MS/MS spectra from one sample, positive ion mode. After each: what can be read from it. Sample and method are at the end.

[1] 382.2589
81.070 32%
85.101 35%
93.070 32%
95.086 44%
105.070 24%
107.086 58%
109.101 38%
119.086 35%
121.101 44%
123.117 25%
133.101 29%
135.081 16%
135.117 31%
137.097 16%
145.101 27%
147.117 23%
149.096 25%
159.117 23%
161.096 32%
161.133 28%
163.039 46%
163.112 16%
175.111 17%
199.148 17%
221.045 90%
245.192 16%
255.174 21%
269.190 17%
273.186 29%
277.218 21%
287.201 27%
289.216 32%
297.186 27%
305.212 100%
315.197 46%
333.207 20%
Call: Likely formula C21H32O5 ([M+NH4]+, ion C21H36NO5+). Retention time: 651 s.
Fragment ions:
- 333.207 C20H29O4+ (CH7NO lost)
- 305.212 C19H29O3+ (C2H7NO2 lost)
- 297.186 C20H25O2+ (CH11NO3 lost)
- 289.216 C19H29O2+ (C2H7NO3 lost)
- 287.201 C19H27O2+ (C2H9NO3 lost)
- 273.186 C18H25O2+ (C3H11NO3 lost)
- 269.190 C19H25O+ (C2H11NO4 lost)
- 255.174 C18H23O+ (C3H13NO4 lost)
- 199.148 C15H19+ (C6H17NO5 lost)
- 175.111 C12H15O+
- 163.112 C11H15O+
- 163.039 C9H7O3+
- 161.133 C12H17+
- 161.096 C11H13O+
- 159.117 C12H15+
- 149.096 C10H13O+
- 147.117 C11H15+
- 145.101 C11H13+
- 137.097 C9H13O+
- 135.117 C10H15+
- 135.081 C9H11O+
- 133.101 C10H13+
- 123.117 C9H15+
- 121.101 C9H13+
- 119.086 C9H11+
- 109.101 C8H13+
- 107.086 C8H11+
- 105.070 C8H9+
- 95.086 C7H11+
- 93.070 C7H9+
- 85.101 C6H13+
- 81.070 C6H9+

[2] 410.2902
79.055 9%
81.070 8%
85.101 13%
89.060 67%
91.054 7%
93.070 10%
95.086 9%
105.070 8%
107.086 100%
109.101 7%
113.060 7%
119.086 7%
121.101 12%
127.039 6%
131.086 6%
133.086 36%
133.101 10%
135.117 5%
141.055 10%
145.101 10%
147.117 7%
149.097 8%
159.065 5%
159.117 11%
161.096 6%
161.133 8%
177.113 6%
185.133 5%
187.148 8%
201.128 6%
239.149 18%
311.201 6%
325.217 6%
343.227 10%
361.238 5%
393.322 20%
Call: Likely formula C23H36O5 ([M+NH4]+, ion C23H40NO5+). Retention time: 650 s.
Fragment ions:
- 361.238 C22H33O4+ (CH7NO lost)
- 343.227 C22H31O3+ (CH9NO2 lost)
- 325.217 C22H29O2+ (CH11NO3 lost)
- 311.201 C21H27O2+ (C2H13NO3 lost)
- 201.128 C14H17O+
- 187.148 C14H19+
- 185.133 C14H17+
- 161.133 C12H17+
- 161.096 C11H13O+
- 159.117 C12H15+
- 159.065 C7H11O4+
- 149.097 C10H13O+
- 147.117 C11H15+
- 145.101 C11H13+
- 141.055 C7H9O3+
- 135.117 C10H15+
- 133.101 C10H13+
- 131.086 C10H11+
- 127.039 C6H7O3+
- 121.101 C9H13+
- 119.086 C9H11+
- 113.060 C6H9O2+
- 109.101 C8H13+
- 107.086 C8H11+
- 105.070 C8H9+
- 95.086 C7H11+
- 93.070 C7H9+
- 91.054 C7H7+
- 85.101 C6H13+
- 81.070 C6H9+
- 79.055 C6H7+

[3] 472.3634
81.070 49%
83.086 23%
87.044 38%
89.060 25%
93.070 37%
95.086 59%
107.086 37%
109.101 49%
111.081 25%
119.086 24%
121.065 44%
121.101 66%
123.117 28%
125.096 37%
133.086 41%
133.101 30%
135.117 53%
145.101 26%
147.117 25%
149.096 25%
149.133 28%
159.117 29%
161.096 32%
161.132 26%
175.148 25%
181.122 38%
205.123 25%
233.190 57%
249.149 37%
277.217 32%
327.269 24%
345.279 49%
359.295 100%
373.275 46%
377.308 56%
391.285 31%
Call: Likely formula C26H46O6 ([M+NH4]+, ion C26H50NO6+). Retention time: 652 s.
Fragment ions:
- 391.285 C24H39O4+ (C2H11NO2 lost)
- 373.275 C24H37O3+ (C2H13NO3 lost)
- 359.295 C24H39O2+ (C2H11NO4 lost)
- 345.279 C23H37O2+ (C3H13NO4 lost)
- 327.269 C23H35O+ (C3H15NO5 lost)
- 249.149 C15H21O3+
- 233.190 C16H25O+
- 205.123 C13H17O2+
- 181.122 C11H17O2+
- 175.148 C13H19+
- 161.132 C12H17+
- 161.096 C11H13O+
- 159.117 C12H15+
- 149.133 C11H17+
- 149.096 C10H13O+
- 147.117 C11H15+
- 145.101 C11H13+
- 135.117 C10H15+
- 133.101 C10H13+
- 125.096 C8H13O+
- 123.117 C9H15+
- 121.101 C9H13+
- 121.065 C8H9O+
- 119.086 C9H11+
- 111.081 C7H11O+
- 109.101 C8H13+
- 107.086 C8H11+
- 95.086 C7H11+
- 93.070 C7H9+
- 87.044 C4H7O2+
- 83.086 C6H11+
- 81.070 C6H9+

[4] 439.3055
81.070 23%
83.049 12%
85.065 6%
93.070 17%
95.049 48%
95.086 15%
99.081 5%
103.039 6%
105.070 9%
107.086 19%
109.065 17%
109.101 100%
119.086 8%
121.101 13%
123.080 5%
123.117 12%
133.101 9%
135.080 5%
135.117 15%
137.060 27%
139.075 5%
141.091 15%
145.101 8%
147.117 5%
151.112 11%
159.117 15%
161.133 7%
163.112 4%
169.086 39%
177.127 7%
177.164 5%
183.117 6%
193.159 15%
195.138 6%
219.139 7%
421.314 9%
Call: Likely formula C25H42O6 ([M+H]+, ion C25H43O6+). Retention time: 652 s.
Fragment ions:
- 219.139 C14H19O2+
- 195.138 C12H19O2+
- 193.159 C13H21O+
- 183.117 C14H15+
- 177.164 C13H21+
- 177.127 C12H17O+
- 169.086 C9H13O3+
- 163.112 C11H15O+
- 161.133 C12H17+
- 159.117 C12H15+
- 151.112 C10H15O+
- 147.117 C11H15+
- 145.101 C11H13+
- 141.091 C8H13O2+
- 139.075 C8H11O2+
- 137.060 C8H9O2+
- 135.117 C10H15+
- 135.080 C9H11O+
- 133.101 C10H13+
- 123.117 C9H15+
- 123.080 C8H11O+
- 121.101 C9H13+
- 119.086 C9H11+
- 109.101 C8H13+
- 109.065 C7H9O+
- 107.086 C8H11+
- 105.070 C8H9+
- 103.039 C4H7O3+
- 99.081 C6H11O+
- 95.086 C7H11+
- 95.049 C6H7O+
- 93.070 C7H9+
- 85.065 C5H9O+
- 83.049 C5H7O+
- 81.070 C6H9+

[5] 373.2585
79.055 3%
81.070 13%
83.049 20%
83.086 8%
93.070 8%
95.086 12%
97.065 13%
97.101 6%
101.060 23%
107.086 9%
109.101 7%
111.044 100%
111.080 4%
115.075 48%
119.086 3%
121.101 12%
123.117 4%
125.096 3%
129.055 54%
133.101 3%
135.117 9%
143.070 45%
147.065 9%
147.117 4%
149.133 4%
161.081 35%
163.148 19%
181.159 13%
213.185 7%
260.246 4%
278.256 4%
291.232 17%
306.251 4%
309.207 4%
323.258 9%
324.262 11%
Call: Likely formula C20H36O6 ([M+H]+, ion C20H37O6+). Retention time: 652 s.
Fragment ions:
- 309.207 C18H29O4+ (C2H8O2 lost)
- 291.232 C19H31O2+ (CH6O4 lost)
- 213.185 C13H25O2+ (C7H12O4 lost)
- 181.159 C12H21O+ (C8H16O5 lost)
- 163.148 C12H19+
- 161.081 C7H13O4+
- 149.133 C11H17+
- 147.065 C6H11O4+
- 143.070 C7H11O3+
- 135.117 C10H15+
- 129.055 C6H9O3+
- 123.117 C9H15+
- 121.101 C9H13+
- 115.075 C6H11O2+
- 111.080 C7H11O+
- 111.044 C6H7O2+
- 109.101 C8H13+
- 107.086 C8H11+
- 101.060 C5H9O2+
- 97.101 C7H13+
- 97.065 C6H9O+
- 95.086 C7H11+
- 93.070 C7H9+
- 83.086 C6H11+
- 83.049 C5H7O+
- 81.070 C6H9+

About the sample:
Mass spectrometer: Q Exactive
Study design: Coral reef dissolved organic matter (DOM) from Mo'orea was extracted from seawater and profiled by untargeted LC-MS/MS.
Run type: standard
Method: Q Exactive LC-MS/MS, PPL extract
Dataset: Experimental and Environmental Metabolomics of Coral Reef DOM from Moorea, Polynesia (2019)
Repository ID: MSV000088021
